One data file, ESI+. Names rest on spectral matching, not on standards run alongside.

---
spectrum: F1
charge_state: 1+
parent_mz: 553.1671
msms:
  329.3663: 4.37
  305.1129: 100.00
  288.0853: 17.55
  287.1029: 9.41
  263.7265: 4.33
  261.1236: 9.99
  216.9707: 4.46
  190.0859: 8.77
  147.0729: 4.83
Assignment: Unassigned. It comes off at 3.5 min.

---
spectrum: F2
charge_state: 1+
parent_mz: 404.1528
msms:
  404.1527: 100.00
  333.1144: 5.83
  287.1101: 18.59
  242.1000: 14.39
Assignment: Likely formula C15H27NO10 ([M+Na]+, ion C15H27NNaO10+). (p = 0.93). It comes off at 3.5 min.
Structure candidates for C15H27NO10 [M+Na]+, most likely first: CC(C)(COC1OC(CO)C(O)C(O)C1O)C(O)C(=O)NCCC(=O)O, p=0.19; other, p=0.81
Annotated peaks: 242.1000 C9H17NNaO5+; 287.1101 C11H20NaO7+; 333.1144 C12H22NaO9+ loss of C3H5NO; 404.1527 C15H27NNaO10+ (precursor)

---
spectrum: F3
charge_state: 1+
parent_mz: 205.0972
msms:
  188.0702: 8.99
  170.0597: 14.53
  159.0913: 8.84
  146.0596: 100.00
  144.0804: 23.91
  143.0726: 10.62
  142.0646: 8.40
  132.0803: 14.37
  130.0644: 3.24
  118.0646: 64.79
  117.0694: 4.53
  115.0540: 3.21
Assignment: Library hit: Tryptophan; C11H12N2O2; [M+H]+; NC(Cc1c[nH]c2ccccc12)C(=O)O. It comes off at 3.6 min.
Annotated peaks: 115.0540 C9H7+ loss of C2H6N2O2; 117.0694 C9H9+ loss of C2H4N2O2; 118.0646 C8H8N+ from *c1c[nH]c2ccccc12; 130.0644 C9H8N+ indolylmethyl (quinolinium); 132.0803 C9H10N+ from *Cc1c[nH]c2ccccc12; 142.0646 C10H8N+ loss of CH5NO2; 143.0726 C10H9N+•; 144.0804 C10H10N+ loss of CH3NO2; 146.0596 C9H8NO+ loss of C2H5NO; 159.0913 C10H11N2+ tryptophan immonium; 170.0597 C11H8NO+ loss of H2O + NH3; 188.0702 C11H10NO2+ loss of NH3

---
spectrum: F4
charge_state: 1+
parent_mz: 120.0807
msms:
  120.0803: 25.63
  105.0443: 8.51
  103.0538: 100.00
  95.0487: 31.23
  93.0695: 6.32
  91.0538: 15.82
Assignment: The ion is C8H10N+. (p = 1.00). It comes off at 3.6 min.
Annotated peaks: 91.0538 C7H7+ loss of CH3N; 93.0695 C7H9+ loss of HCN; 103.0538 C8H7+ loss of NH3; 120.0803 C8H10N+ (precursor)

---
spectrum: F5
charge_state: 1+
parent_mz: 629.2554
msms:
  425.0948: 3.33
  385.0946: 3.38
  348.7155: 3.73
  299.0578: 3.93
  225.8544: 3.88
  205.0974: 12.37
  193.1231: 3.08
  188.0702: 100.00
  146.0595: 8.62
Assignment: Not annotated. It comes off at 3.6 min.

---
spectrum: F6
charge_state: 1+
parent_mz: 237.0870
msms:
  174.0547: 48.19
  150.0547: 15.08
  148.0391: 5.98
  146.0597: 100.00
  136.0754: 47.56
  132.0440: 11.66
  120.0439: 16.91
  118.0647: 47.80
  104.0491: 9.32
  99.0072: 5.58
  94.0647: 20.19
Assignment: Level 3: C11H12N2O4 | [M+H]+ | Formylkynurenine or isomer | N(C=O)c1ccccc1C(=O)CC(N)C(=O)O. It comes off at 3.6 min.
Annotated peaks: 94.0647 C6H8N+; 99.0072 C4H3O3+; 104.0491 C7H6N+; 118.0647 C8H8N+; 120.0439 C7H6NO+; 132.0440 C8H6NO+; 136.0754 C8H10NO+; 146.0597 C9H8NO+ loss of C2H5NO3; 148.0391 C8H6NO2+ loss of C3H7NO2; 150.0547 C8H8NO2+ loss of C3H5NO2; 174.0547 C10H8NO2+ loss of CH5NO2

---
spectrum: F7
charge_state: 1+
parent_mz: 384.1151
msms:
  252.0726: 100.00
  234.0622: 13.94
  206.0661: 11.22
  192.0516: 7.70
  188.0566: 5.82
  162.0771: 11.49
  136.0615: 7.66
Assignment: [M+H]+, C14H17N5O8, O=C(O)CC(Nc1ncnc2c1ncn2C1OC(CO)C(O)C1O)C(=O)O, S-N6-succinyladenosine [level 2]. It comes off at 3.6 min.
Annotated peaks: 136.0615 C5H6N5+ protonated adenine; 162.0771 C7H8N5+; 188.0566 C8H6N5O+; 192.0516 C7H6N5O2+; 234.0622 C9H8N5O3+; 252.0726 C9H10N5O4+ from *n1cnc2c(NC(CC(=O)O)C(=O)O)ncnc21

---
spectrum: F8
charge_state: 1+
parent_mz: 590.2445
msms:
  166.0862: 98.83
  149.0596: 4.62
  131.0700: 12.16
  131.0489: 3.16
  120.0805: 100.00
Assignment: The ion is C26H40NO14+. (p = 0.99). It comes off at 3.6 min.
Annotated peaks: 120.0805 C8H10N+; 131.0700 C6H11O3+; 149.0596 C9H9O2+; 166.0862 C9H12NO2+

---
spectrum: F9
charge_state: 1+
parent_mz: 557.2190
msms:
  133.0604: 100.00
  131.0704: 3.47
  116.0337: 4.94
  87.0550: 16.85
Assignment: Not annotated. It comes off at 3.6 min.

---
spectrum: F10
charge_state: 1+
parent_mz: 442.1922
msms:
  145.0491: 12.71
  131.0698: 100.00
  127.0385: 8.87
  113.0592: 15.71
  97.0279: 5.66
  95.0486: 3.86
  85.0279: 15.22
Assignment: Likely formula C17H28O12 ([M+NH4]+, ion C17H32NO12+). (p = 0.99). It comes off at 3.7 min.
Annotated peaks: 85.0279 C4H5O2+; 97.0279 C5H5O2+; 113.0592 C6H9O2+; 127.0385 C6H7O3+; 131.0698 C6H11O3+; 145.0491 C6H9O4+

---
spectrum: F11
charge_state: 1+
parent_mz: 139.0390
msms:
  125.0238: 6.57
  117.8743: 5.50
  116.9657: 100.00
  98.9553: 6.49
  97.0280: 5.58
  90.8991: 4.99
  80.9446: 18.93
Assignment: Unknown. It comes off at 3.9 min.

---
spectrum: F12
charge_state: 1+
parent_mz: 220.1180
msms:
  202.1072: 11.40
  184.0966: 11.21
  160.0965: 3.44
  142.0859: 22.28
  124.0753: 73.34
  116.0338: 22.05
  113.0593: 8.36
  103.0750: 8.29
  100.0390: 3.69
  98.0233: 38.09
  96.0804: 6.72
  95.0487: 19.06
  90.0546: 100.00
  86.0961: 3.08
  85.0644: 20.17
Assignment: Level 2: pantothenic acid | C9H17NO5 | [M+H]+ | CC(C)(CO)C(O)C(=O)NCCC(=O)O. It comes off at 3.9 min.
Annotated peaks: 85.0644 C5H9O+; 90.0546 C3H8NO2+; 95.0487 C6H7O+; 98.0233 C4H4NO2+; 116.0338 C4H6NO3+ from *C(=O)NCCC(=O)O; 124.0753 C7H10NO+ loss of C2H8O4; 142.0859 C7H12NO2+ loss of C2H6O3; 184.0966 C9H14NO3+ loss of 2 H2O; 202.1072 C9H16NO4+ loss of H2O

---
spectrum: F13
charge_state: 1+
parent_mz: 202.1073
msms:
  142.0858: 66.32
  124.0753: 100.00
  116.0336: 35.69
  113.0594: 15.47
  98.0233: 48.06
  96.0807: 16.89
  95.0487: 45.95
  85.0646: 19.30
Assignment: The ion is C9H16NO4+. (p = 1.00). It comes off at 3.9 min.
Annotated peaks: 85.0646 C5H9O+; 95.0487 C6H7O+; 96.0807 C6H10N+; 98.0233 C4H4NO2+; 113.0594 C6H9O2+ loss of C3H7NO2; 116.0336 C4H6NO3+ loss of C5H10O; 124.0753 C7H10NO+ loss of C2H6O3; 142.0858 C7H12NO2+ loss of C2H4O2

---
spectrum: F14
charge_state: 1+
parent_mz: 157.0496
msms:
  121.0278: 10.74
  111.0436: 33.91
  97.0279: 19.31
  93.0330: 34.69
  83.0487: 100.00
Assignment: The ion is C7H9O4+. (p = 1.00). It comes off at 4.1 min.
Annotated peaks: 83.0487 C5H7O+ loss of C2H2O3; 93.0330 C6H5O+ loss of CH2O2 + H2O; 97.0279 C5H5O2+ loss of C2H4O2; 111.0436 C6H7O2+ loss of CH2O2; 121.0278 C7H5O2+ loss of 2 H2O

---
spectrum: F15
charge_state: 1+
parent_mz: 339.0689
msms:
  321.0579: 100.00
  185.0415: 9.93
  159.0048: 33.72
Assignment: Likely formula C13H16O9 ([M+Na]+, ion C13H16NaO9+). (p = 0.99). It comes off at 4.2 min.
Annotated peaks: 159.0048 C7H4NaO3+; 185.0415 C6H10NaO5+; 321.0579 C13H14NaO8+ loss of H2O

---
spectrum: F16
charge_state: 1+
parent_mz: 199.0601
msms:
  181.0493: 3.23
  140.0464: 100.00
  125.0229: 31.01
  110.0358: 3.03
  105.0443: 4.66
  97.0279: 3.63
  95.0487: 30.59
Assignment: Tentative: Syringic acid (C9H10O5, [M+H]+), COc1cc(C(=O)O)cc(OC)c1O, or a close isomer. It comes off at 4.6 min.
Annotated peaks: 95.0487 C6H7O+; 97.0279 C5H5O2+; 125.0229 C6H5O3+ loss of C3H6O2; 140.0464 C7H8O3+•; 181.0493 C9H9O4+ loss of H2O

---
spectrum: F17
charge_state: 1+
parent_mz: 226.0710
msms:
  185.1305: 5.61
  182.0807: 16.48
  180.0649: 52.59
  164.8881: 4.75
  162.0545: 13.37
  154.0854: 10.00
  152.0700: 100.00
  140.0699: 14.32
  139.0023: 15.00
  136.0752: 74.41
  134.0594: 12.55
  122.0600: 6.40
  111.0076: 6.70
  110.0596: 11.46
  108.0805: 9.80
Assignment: Likely formula C10H11NO5 ([M+H]+, ion C10H12NO5+). (p = 0.90). It comes off at 4.9 min.
Annotated peaks: 108.0805 C7H10N+; 110.0596 C6H8NO+; 111.0076 C5H3O3+; 122.0600 C7H8NO+; 134.0594 C8H8NO+ loss of C2H4O4; 136.0752 C8H10NO+ loss of C2H2O4; 140.0699 C7H10NO2+ loss of C3H2O3; 152.0700 C8H10NO2+ loss of C2H2O3; 154.0854 C8H12NO2+ loss of C2O3; 162.0545 C9H8NO2+ loss of CH2O2 + H2O; 180.0649 C9H10NO3+ loss of CH2O2; 182.0807 C9H12NO3+ loss of CO2

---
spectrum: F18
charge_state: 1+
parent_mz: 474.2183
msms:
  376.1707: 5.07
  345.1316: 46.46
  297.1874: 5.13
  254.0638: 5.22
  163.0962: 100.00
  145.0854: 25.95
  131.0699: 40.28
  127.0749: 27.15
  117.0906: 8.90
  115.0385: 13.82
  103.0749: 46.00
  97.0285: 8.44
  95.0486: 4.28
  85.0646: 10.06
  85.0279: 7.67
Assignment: Likely formula C18H32O13 ([M+NH4]+, ion C18H36NO13+). (p = 0.97). It comes off at 5.1 min.
Annotated peaks: 85.0279 C4H5O2+; 85.0646 C5H9O+; 95.0486 C6H7O+; 97.0285 C5H5O2+; 103.0749 C5H11O2+; 115.0385 C5H7O3+; 117.0906 C6H13O2+; 127.0749 C7H11O2+; 131.0699 C6H11O3+; 145.0854 C7H13O3+; 163.0962 C7H15O4+

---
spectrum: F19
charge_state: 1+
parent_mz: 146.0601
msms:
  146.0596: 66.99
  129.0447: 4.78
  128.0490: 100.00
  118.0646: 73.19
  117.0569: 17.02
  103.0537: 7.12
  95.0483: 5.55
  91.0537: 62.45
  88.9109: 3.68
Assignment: The ion is C9H8NO+. Possibly formed in the source. (p = 1.00). It comes off at 5.4 min.
Annotated peaks: 91.0537 C7H7+ loss of C2HNO; 103.0537 C8H7+ loss of HNCO; 117.0569 C8H7N+•; 118.0646 C8H8N+ loss of CO; 128.0490 C9H6N+ loss of H2O; 146.0596 C9H8NO+ (precursor)

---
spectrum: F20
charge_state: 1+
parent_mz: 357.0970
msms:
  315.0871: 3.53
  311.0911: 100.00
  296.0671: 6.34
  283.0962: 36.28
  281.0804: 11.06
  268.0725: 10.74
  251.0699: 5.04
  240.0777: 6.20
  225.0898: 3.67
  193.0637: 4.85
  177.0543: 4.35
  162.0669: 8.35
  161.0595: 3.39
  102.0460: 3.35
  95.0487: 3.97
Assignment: The ion is C19H17O7+. (p = 1.00). It comes off at 5.5 min.
Annotated peaks: 177.0543 C10H9O3+; 193.0637 C14H9O+; 251.0699 C16H11O3+; 268.0725 C16H12O4+•; 281.0804 C17H13O4+ loss of C2H4O3; 283.0962 C17H15O4+ loss of C2H2O3; 311.0911 C18H15O5+ loss of CH2O2

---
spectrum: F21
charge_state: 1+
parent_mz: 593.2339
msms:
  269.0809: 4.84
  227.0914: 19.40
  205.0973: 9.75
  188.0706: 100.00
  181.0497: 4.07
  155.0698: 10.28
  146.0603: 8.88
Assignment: No confident match or formula. It comes off at 5.5 min.

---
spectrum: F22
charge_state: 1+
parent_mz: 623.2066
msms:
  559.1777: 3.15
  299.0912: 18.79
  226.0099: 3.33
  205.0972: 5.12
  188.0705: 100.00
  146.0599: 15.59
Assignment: Unassigned. It comes off at 5.5 min.

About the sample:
Species: Sorghum bicolor
MS platform: Orbitrap Fusion
This injection: method: HSS T3 reversed-phase LC, positive ESI, Orbitrap Fusion; strain: accession PI29; material: root
Project: Sorghum Root Metabolomics
Accession: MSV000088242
